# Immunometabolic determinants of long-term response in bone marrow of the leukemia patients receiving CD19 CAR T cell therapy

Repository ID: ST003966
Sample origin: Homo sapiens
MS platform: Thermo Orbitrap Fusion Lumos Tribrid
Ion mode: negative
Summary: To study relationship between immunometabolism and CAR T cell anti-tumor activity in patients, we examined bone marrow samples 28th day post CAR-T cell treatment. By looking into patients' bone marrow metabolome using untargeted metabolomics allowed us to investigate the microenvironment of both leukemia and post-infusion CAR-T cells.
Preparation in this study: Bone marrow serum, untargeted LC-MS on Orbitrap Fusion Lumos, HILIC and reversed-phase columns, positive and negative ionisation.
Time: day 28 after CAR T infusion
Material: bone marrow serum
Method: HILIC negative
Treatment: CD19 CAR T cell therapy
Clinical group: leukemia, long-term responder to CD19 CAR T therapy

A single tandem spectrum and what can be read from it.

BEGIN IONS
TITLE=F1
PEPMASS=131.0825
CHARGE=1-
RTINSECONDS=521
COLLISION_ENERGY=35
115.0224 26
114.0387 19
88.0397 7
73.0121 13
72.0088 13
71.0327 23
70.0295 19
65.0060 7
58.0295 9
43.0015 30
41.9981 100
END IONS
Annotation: The ion is C5H11N2O2-. Confidence 0.98.
Peak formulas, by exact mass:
- 88.0397 C3H6NO2- loss of C2H5N
- 72.0088 C2H2NO2- loss of C3H9N
- 70.0295 C3H4NO- loss of C2H7NO
- 58.0295 C2H4NO- loss of C3H7NO
- 41.9981 CNO- loss of C4H11NO
